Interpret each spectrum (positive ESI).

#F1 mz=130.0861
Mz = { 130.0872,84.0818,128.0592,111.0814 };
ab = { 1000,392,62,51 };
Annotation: C6H12NO2+; most likely C6H11NO2 as [M+H]+. No structure assigned. Class: Carboxylic acids and derivatives. Confidence 0.97. Eluted at 0.4 min.
Annotated peaks: 130.0872 = precursor | 84.0818 = C5H10N+ (CH2O2 lost)

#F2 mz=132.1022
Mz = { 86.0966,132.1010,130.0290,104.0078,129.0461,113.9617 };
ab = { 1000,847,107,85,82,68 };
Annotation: C6H14NO2+; most likely C6H13NO2 as [M+H]+. No structure assigned. Class: Carboxylic acids and derivatives. Confidence 0.97. Eluted at 0.5 min.
Possible structures for C6H13NO2 [M+H]+ (probability): 30% Isoleucine, CCC(C)C(N)C(=O)O | 5% Leucine, CC(C)CC(N)C(=O)O | 65% other
Annotated peaks: 132.1010 = precursor | 86.0966 = C5H12N+ (CH2O2 lost)

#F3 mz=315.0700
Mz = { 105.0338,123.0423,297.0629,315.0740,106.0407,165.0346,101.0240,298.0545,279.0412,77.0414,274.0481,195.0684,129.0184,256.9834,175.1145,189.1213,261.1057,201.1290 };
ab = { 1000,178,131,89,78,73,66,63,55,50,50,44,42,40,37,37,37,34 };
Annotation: Composition C13H15O9+; not identified further. Another ion of the same compound would help confirm this. Confidence 0.95. Eluted at 1.2 min.
Annotated peaks: 129.0184 = C5H5O4+ | 123.0423 = C7H7O2+ | 105.0338 = C7H5O+ | 101.0240 = C4H5O3+

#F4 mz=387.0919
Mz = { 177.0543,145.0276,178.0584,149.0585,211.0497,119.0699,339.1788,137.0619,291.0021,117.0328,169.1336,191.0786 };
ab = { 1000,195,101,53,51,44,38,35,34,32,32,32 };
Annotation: C16H19O11+; most likely C16H18O11 as [M+H]+. No structure assigned. Confidence 0.94. Eluted at 1.4 min.
Possible structures for C16H18O11 [M+H]+ (probability): 30% O-Feruloylgalactaric acid, COc1cc(C=CC(=O)OC(C(=O)O)C(O)C(O)C(O)C(=O)O)ccc1O | 70% other
Annotated peaks: 177.0543 = C10H9O3+ | 149.0585 = C9H9O2+ | 145.0276 = C9H5O2+ | 119.0699 = C5H11O3+

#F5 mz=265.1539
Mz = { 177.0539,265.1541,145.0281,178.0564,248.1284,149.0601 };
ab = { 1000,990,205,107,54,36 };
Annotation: C14H20N2O3, seen as [M+H]+. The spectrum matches Feruloylputrescine, COc1cc(C=CC(=O)NCCCCN)ccc1O (MSI level 2). (Cinnamic acids and derivatives). Eluted at 1.4 min.
Annotated peaks: 265.1541 = precursor | 248.1284 = C14H18NO3+ (NH3 lost) | 177.0539 = C10H9O3+ feruloyl acylium | 149.0601 = C9H9O2+ (piece *C=Cc1ccc(O)c(OC)c1) | 145.0281 = C9H5O2+

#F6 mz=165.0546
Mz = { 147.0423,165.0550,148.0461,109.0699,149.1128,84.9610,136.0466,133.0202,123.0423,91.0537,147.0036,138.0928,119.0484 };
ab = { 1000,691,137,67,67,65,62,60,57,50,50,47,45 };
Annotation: Composition C9H9O3+; not identified further. Class: Cinnamic acids and derivatives. Confidence 1.00. Eluted at 1.5 min.
Annotated peaks: 165.0550 = precursor | 147.0423 = C9H7O2+ (H2O lost) | 123.0423 = C7H7O2+ (C2H2O lost) | 119.0484 = C8H7O+ (CH2O2 lost) | 91.0537 = C7H7+ (C2H2O3 lost)

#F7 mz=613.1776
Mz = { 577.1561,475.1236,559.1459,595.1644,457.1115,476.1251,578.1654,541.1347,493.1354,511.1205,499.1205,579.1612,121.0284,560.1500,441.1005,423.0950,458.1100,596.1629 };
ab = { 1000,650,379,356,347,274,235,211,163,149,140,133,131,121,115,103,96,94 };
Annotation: C27H33O16+; most likely C27H32O16 as [M+H]+. No structure assigned. Confidence 0.91. Eluted at 1.5 min.
Possible structures for C27H32O16 [M+H]+ (probability): 8% O=C(CC(=O)c1c(O)c(C2OC(CO)C(O)C(O)C2O)c(O)c(C2OC(CO)C(O)C(O)C2O)c1O)c1ccc(O)cc1 | 7% O=C1CC(O)(c2ccc(O)cc2)Oc2c1c(O)c(C1OC(CO)C(O)C(O)C1O)c(O)c2C1OC(CO)C(O)C(O)C1O | 3% Hydroxysafflor Yellow A, O=C1C(=C(O)C=Cc2ccc(O)cc2)C(O)=C(C2OC(CO)C(O)C(O)C2O)C(=O)C1(O)C1OC(CO)C(O)C(O)C1O | 82% other
Annotated peaks: 595.1644 = C27H31O15+ (H2O lost) | 577.1561 = C27H29O14+ (2 H2O lost) | 559.1459 = C27H27O13+ (3 H2O lost) | 541.1347 = C27H25O12+ (H8O4 lost) | 511.1205 = C26H23O11+ | 499.1205 = C25H23O11+ | 493.1354 = C23H25O12+ | 441.1005 = C19H21O12+ | 423.0950 = C12H23O16+ | 121.0284 = C7H5O2+

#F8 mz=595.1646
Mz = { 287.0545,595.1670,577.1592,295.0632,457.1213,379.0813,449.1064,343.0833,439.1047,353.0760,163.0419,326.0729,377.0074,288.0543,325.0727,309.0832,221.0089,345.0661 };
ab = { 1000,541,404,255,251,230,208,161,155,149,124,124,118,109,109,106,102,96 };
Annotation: Composition C27H31O15+; not identified further. Confidence 1.00. Eluted at 1.6 min.
Annotated peaks: 595.1670 = precursor | 457.1213 = C16H25O15+ | 449.1064 = C21H21O11+ | 439.1047 = C16H23O14+ | 345.0661 = C10H17O13+ | 325.0727 = C11H17O11+ | 309.0832 = C11H17O10+ | 295.0632 = C10H15O10+ | 287.0545 = C15H11O6+

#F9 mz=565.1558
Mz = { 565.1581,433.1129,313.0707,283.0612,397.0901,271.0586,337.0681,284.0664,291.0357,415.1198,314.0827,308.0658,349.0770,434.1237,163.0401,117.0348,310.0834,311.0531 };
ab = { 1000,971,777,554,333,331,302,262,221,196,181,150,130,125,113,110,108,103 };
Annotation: C26H29O14+; most likely C26H28O14 as [M+H]+. No structure assigned. Confidence 0.98. Eluted at 1.8 min.
Annotated peaks: 565.1581 = precursor | 433.1129 = C21H21O10+ | 397.0901 = C21H17O8+ | 349.0770 = C13H17O11+ | 337.0681 = C19H13O6+ | 313.0707 = C17H13O6+ | 311.0531 = C17H11O6+ | 291.0357 = C10H11O10+ | 283.0612 = C16H11O5+ | 271.0586 = C15H11O5+

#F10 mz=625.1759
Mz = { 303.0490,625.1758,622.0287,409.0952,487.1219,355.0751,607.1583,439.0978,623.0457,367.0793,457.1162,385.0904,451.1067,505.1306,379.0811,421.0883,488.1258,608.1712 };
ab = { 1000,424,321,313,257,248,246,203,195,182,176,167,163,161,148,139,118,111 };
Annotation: Composition C28H33O16+; not identified further. Confidence 0.98. Eluted at 2.0 min.
Annotated peaks: 625.1758 = precursor | 607.1583 = C28H31O15+ (H2O lost) | 505.1306 = C24H25O12+ | 487.1219 = C24H23O11+ | 457.1162 = C16H25O15+ | 451.1067 = C17H23O14+ | 409.0952 = C15H21O13+ | 385.0904 = C20H17O8+ | 367.0793 = C20H15O7+ | 303.0490 = C15H11O7+

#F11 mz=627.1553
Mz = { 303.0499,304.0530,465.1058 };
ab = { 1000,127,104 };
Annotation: [M+H]+ of C27H30O17: Quercetin 3-O-sophoroside, O=c1c(OC2OC(CO)C(O)C(O)C2OC2OC(CO)C(O)C(O)C2O)c(-c2ccc(O)c(O)c2)oc2cc(O)cc(O)c12, or an isomer much like it. Class: Flavonoids. Confidence 0.93. Eluted at 2.0 min.
Possible structures for C27H30O17 [M+H]+ (probability): 24% q-Gal-glu, O=c1c(OC2OC(CO)C(O)C(O)C2O)c(-c2ccc(O)c(O)c2)oc2cc(OC3OC(CO)C(O)C(O)C3O)cc(O)c12 | 7% Quercetin 3-gentiobioside, O=c1c(OC2OC(COC3OC(CO)C(O)C(O)C3O)C(O)C(O)C2O)c(-c2ccc(O)c(O)c2)oc2cc(O)cc(O)c12 | 7% Quercetin 3-O-sophoroside, O=c1c(OC2OC(CO)C(O)C(O)C2OC2OC(CO)C(O)C(O)C2O)c(-c2ccc(O)c(O)c2)oc2cc(O)cc(O)c12 | 4% Quercetin-3,4'-O-di-beta-glucoside, O=c1c(OC2OC(CO)C(O)C(O)C2O)c(-c2ccc(OC3OC(CO)C(O)C(O)C3O)c(O)c2)oc2cc(O)cc(O)c12 | 4% Quercetin 3-beta-laminaribioside, O=c1c(OC2OC(CO)C(O)C(OC3OC(CO)C(O)C(O)C3O)C2O)c(-c2ccc(O)c(O)c2)oc2cc(O)cc(O)c12 | 54% other
Annotated peaks: 303.0499 = C15H11O7+

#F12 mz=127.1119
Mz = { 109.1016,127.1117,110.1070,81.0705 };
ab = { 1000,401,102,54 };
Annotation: Composition C8H15O+; not identified further. Confidence 1.00. Eluted at 2.2 min.
Annotated peaks: 127.1117 = precursor | 109.1016 = C8H13+ (H2O lost) | 81.0705 = C6H9+ (C2H6O lost)

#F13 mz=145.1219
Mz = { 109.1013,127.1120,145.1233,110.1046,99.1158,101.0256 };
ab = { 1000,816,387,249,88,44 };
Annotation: C8H17O2+; most likely C8H16O2 as [M+H]+. No structure assigned. Confidence 0.85. Eluted at 2.2 min.
Possible structures for C8H16O2 [M+H]+ (probability): 13% Tetrahydro-2,5-dimethyl-2H-pyranmethanol, CC1CCC(C)(CO)OC1 | 87% other
Annotated peaks: 145.1233 = precursor | 127.1120 = C8H15O+ (H2O lost) | 109.1013 = C8H13+ (2 H2O lost) | 99.1158 = C7H15+ (CH2O2 lost)

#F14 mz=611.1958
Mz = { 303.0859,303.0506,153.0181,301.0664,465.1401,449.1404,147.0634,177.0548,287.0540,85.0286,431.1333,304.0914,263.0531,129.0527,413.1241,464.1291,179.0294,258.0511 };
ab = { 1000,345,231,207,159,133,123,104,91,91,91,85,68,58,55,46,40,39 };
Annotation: C28H34O15, [M+H]+: Hesperidin or an isomer (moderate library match). COc1ccc(C2CC(=O)c3c(O)cc(OC4OC(COC5OC(C)C(O)C(O)C5O)C(O)C(O)C4O)cc3O2)cc1O Ambiguous: 7-[(2-O-alpha-L-Rhamnopyranosyl-beta-D-glucopyranosyl)oxy]-4',5-dihydroxy-3'-methoxyflavanone (COc1cc(C2CC(=O)c3c(O)cc(OC4OC(CO)C(O)C(O)C4OC4OC(C)C(O)C(O)C4O)cc3O2)ccc1O) fits too. Class: Flavonoids. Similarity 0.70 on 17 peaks. Eluted at 2.4 min.
Annotated peaks: 465.1401 = C22H25O11+ | 449.1404 = C22H25O10+ | 431.1333 = C22H23O9+ | 303.0859 = C16H15O6+ | 263.0531 = C13H11O6+ | 177.0548 = C10H9O3+ | 153.0181 = C7H5O4+ | 129.0527 = C6H9O3+ | 85.0286 = C4H5O2+

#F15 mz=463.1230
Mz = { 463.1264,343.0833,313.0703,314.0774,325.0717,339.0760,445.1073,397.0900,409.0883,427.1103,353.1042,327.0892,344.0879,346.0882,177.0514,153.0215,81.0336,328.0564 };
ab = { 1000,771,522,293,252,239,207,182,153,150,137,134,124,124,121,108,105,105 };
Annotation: Composition C22H23O11+; not identified further. Confidence 0.91. Eluted at 2.4 min.
Annotated peaks: 463.1264 = precursor | 445.1073 = C22H21O10+ (H2O lost) | 409.0883 = C22H17O8+ (3 H2O lost) | 397.0900 = C21H17O8+ (CH6O3 lost) | 343.0833 = C18H15O7+ | 325.0717 = C18H13O6+ | 313.0703 = C17H13O6+ | 81.0336 = C5H5O+

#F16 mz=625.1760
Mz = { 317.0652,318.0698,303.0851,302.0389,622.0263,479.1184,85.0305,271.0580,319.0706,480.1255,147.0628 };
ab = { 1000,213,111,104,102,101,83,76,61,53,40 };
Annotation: C28H32O16, [M+H]+: isorhamnetin-3-O-rutinoside or an isomer (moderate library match). COc1cc(-c2oc3cc(O)cc(O)c3c(=O)c2OC2OC(COC3OC(C)C(O)C(O)C3O)C(O)C(O)C2O)ccc1O The spectrum does not separate it from Isorhamnetin 3-O-neohesperidoside (COc1cc(-c2oc3cc(O)cc(O)c3c(=O)c2OC2OC(CO)C(O)C(O)C2OC2OC(C)C(O)C(O)C2O)ccc1O). Class: Phenylpropanoids and polyketides / Flavonoids. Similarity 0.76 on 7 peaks. Eluted at 2.7 min.
Annotated peaks: 479.1184 = C22H23O12+ | 317.0652 = C16H13O7+

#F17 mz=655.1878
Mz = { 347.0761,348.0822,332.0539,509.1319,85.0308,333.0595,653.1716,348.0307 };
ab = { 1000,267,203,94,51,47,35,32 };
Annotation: Composition C29H35O17+; not identified further. Class: Flavonoids. Confidence 1.00. Eluted at 2.7 min.
Annotated peaks: 509.1319 = C23H25O13+ | 347.0761 = C17H15O8+

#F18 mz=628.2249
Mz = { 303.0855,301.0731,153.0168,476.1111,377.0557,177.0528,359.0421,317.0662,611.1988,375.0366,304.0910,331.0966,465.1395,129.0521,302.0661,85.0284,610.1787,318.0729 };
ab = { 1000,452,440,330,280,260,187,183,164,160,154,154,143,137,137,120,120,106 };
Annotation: [M+NH4]+ of C28H34O15: Hesperidin, COc1ccc(C2CC(=O)c3c(O)cc(OC4OC(COC5OC(C)C(O)C(O)C5O)C(O)C(O)C4O)cc3O2)cc1O, or an isomer much like it. Confidence 0.95. Eluted at 2.8 min.
Possible structures for C28H34O15 [M+NH4]+ (probability): 30% Neohesperidin, COc1ccc(C2CC(=O)c3c(O)cc(OC4OC(CO)C(O)C(O)C4OC4OC(C)C(O)C(O)C4O)cc3O2)cc1O | 11% Hesperidin, COc1ccc(C2CC(=O)c3c(O)cc(OC4OC(COC5OC(C)C(O)C(O)C5O)C(O)C(O)C4O)cc3O2)cc1O | 3% COc1cc(O)cc(C2CC(=O)c3c(O)cc(OC4OC(CO)C(O)C(O)C4OC4OC(C)C(O)C(O)C4O)cc3O2)c1 | 56% other
Annotated peaks: 611.1988 = C28H35O15+ (NH3 lost) | 465.1395 = C22H25O11+ | 377.0557 = C10H17O15+ | 375.0366 = C10H15O15+ | 359.0421 = C10H15O14+ | 331.0966 = C21H15O4+ | 318.0729 = C19H12NO4+ | 317.0662 = C16H13O7+ | 303.0855 = C16H15O6+ | 302.0661 = C15H12NO6+ | 301.0731 = C9H17O11+ | 177.0528 = C10H9O3+ | 153.0168 = C7H5O4+ | 85.0284 = C4H5O2+

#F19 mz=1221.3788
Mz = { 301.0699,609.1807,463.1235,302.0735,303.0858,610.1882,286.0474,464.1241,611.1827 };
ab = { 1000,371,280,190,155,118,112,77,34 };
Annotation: Composition C56H69O30+; not identified further. Class: Flavonoids. Confidence 1.00. Eluted at 2.8 min.
Annotated peaks: 303.0858 = C16H15O6+ | 301.0699 = C16H13O6+

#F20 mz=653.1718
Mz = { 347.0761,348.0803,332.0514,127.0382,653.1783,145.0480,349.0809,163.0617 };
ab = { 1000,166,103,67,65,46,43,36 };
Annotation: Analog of Spinacetin 3-gentiobioside (COc1cc(-c2oc3cc(O)c(OC)c(O)c3c(=O)c2OC2OC(COC3OC(CO)C(O)C(O)C3O)C(O)C(O)C2O)ccc1O); mass difference -18.0106, -H2O. Ion formula C29H33O17+. The link is tentative. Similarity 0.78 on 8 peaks. Eluted at 2.9 min.
Annotated peaks: 347.0761 = C17H15O8+ | 145.0480 = C6H9O4+ | 127.0382 = C6H7O3+

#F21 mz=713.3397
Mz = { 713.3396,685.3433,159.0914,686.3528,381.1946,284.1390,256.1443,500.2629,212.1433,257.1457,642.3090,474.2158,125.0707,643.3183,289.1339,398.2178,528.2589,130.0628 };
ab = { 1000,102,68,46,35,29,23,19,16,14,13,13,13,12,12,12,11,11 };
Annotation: C37H45N8O7+; most likely C37H44N8O7 as [M+H]+. No structure assigned. Class: Carboxylic acids and derivatives. Confidence 0.96. Eluted at 3.9 min.
Possible structures for C37H44N8O7 [M+H]+ (probability): 21% CC1NC(=O)CNC(=O)CNC(=O)C(Cc2ccccc2)NC(=O)C(Cc2c[nH]c3ccccc23)NC(=O)C2CCCN2C(=O)C2CCCN2C1=O (in silico) | 79% other
Annotated peaks: 713.3396 = precursor | 685.3433 = C36H45N8O6+ (CO lost) | 643.3183 = C35H43N6O6+ (C2H2N2O lost) | 284.1390 = C16H18N3O2+ | 256.1443 = C15H18N3O+ | 212.1433 = C15H18N+ | 159.0914 = C10H11N2+ | 125.0707 = C6H9N2O+

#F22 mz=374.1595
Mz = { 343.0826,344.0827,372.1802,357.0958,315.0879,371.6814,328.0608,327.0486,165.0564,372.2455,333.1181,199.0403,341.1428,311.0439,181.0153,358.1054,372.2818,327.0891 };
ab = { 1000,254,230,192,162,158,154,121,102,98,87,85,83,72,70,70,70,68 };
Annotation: Unknown. Eluted at 4.4 min.

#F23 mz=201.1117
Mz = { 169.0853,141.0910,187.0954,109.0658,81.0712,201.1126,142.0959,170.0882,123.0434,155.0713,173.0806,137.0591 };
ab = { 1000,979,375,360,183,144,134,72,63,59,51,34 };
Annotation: C10H17O4+; most likely C10H16O4 as [M+H]+. No structure assigned. Confidence 0.98. Eluted at 4.6 min.
Possible structures for C10H16O4 [M+H]+ (probability): 21% dimethyl cyclohexanedicarboxylate, COC(=O)C1CCC(C(=O)OC)CC1 | 8% dimethyl cyclohexane-1,1-dicarboxylate, COC(=O)C1(C(=O)OC)CCCCC1 | 4% dimethyl (1R,2R)-cyclohexane-1,2-dicarboxylate, COC(=O)C1CCCCC1C(=O)OC | 4% dimethyl 3-methylcyclopentane-1,1-dicarboxylate, COC(=O)C1(C(=O)OC)CCC(C)C1 | 63% other
Annotated peaks: 201.1126 = precursor | 187.0954 = C9H15O4+ (CH2 lost) | 173.0806 = C8H13O4+ (C2H4 lost) | 169.0853 = C9H13O3+ (CH4O lost) | 141.0910 = C8H13O2+ (C2H4O2 lost) | 123.0434 = C7H7O2+ (C3H10O2 lost) | 109.0658 = C7H9O+ (C3H8O3 lost)

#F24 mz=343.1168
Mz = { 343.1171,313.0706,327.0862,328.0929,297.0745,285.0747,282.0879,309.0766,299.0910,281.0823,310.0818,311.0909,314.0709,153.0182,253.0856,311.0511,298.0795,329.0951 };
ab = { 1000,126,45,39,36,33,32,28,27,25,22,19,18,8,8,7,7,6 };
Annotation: Neutral formula C19H18O6 ([M+H]+); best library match Scutellarein tetramethyl ether, SMILES COc1ccc(-c2cc(=O)c3c(OC)c(OC)c(OC)cc3o2)cc1. Ambiguous: 7,3',4',5'-tetramethoxyflavone (COc1ccc2c(=O)cc(-c3cc(OC)c(OC)c(OC)c3)oc2c1) fits too. (Phenylpropanoids and polyketides / Flavonoids). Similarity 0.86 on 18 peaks. Eluted at 5.3 min.
Annotated peaks: 343.1171 = precursor | 327.0862 = C18H15O6+ (CH4 lost) | 313.0706 = C17H13O6+ (C2H6 lost) | 311.0909 = C18H15O5+ (CH4O lost) | 309.0766 = C18H13O5+ (CH6O lost) | 299.0910 = C17H15O5+ (C2H4O lost) | 297.0745 = C17H13O5+ (C2H6O lost) | 285.0747 = C16H13O5+ (C3H6O lost) | 281.0823 = C17H13O4+ (C2H6O2 lost) | 253.0856 = C16H13O3+ (C3H6O3 lost) | 153.0182 = C7H5O4+

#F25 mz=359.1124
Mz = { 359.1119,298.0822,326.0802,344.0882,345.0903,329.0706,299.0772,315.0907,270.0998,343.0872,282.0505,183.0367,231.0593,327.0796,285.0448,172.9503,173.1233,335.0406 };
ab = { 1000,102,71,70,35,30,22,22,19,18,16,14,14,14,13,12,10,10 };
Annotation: C19H19O7+; most likely C19H18O7 as [M+H]+. No structure assigned. Class: Flavonoids. Confidence 0.97. Eluted at 5.6 min.
Possible structures for C19H18O7 [M+H]+ (probability): 19% COc1cc(OC)c2c(=O)c(O)c(-c3ccc(OC)c(OC)c3)oc2c1 | 81% other

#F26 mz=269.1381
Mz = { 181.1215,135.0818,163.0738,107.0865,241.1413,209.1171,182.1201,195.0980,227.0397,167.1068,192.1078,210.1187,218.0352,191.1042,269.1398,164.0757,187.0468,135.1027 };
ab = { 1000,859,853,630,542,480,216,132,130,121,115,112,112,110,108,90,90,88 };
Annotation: Composition C14H21O5+; not identified further. Confidence 1.00. Eluted at 5.7 min.
Annotated peaks: 269.1398 = precursor | 241.1413 = C13H21O4+ (CO lost) | 209.1171 = C12H17O3+ (C2H4O2 lost) | 191.1042 = C12H15O2+ (C2H6O3 lost) | 181.1215 = C11H17O2+ (C3H4O3 lost) | 167.1068 = C10H15O2+ | 163.0738 = C10H11O2+ | 107.0865 = C8H11+

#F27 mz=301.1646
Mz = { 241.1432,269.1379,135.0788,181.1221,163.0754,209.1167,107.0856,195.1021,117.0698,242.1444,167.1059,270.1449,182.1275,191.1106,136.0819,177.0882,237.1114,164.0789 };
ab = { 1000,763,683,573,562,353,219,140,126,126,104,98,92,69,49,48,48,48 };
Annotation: C15H25O6+; most likely C15H24O6 as [M+H]+. No structure assigned. Confidence 0.96. Eluted at 5.7 min.
Annotated peaks: 269.1379 = C14H21O5+ (CH4O lost) | 241.1432 = C13H21O4+ (C2H4O2 lost) | 237.1114 = C13H17O4+ (C2H8O2 lost) | 209.1167 = C12H17O3+ (C3H8O3 lost) | 195.1021 = C11H15O3+ | 181.1221 = C11H17O2+ | 167.1059 = C10H15O2+ | 163.0754 = C10H11O2+ | 135.0788 = C9H11O+ | 117.0698 = C9H9+ | 107.0856 = C8H11+

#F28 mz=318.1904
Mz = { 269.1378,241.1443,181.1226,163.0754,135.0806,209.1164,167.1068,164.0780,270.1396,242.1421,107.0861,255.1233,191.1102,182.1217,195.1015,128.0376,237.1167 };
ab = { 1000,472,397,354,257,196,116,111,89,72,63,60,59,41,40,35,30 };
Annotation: C15H28NO6+; most likely C15H24O6 as [M+NH4]+. No structure assigned. Confidence 0.94. Eluted at 5.7 min.
Annotated peaks: 269.1378 = C14H21O5+ (CH7NO lost) | 255.1233 = C13H19O5+ (C2H9NO lost) | 241.1443 = C13H21O4+ (C2H7NO2 lost) | 209.1164 = C12H17O3+ | 181.1226 = C11H17O2+ | 167.1068 = C10H15O2+ | 163.0754 = C10H11O2+ | 135.0806 = C9H11O+ | 107.0861 = C8H11+

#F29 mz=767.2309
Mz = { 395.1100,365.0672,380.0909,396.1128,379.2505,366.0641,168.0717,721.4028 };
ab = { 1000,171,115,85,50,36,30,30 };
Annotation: Composition C40H40NaO14+; not identified further. Class: Flavonoids. Confidence 1.00. Eluted at 5.7 min.

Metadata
Organism or sample type: Citrus sinensis
Acquired on: maXis 4G
Run details: extract: ethanol (100%); material: leaf
Study: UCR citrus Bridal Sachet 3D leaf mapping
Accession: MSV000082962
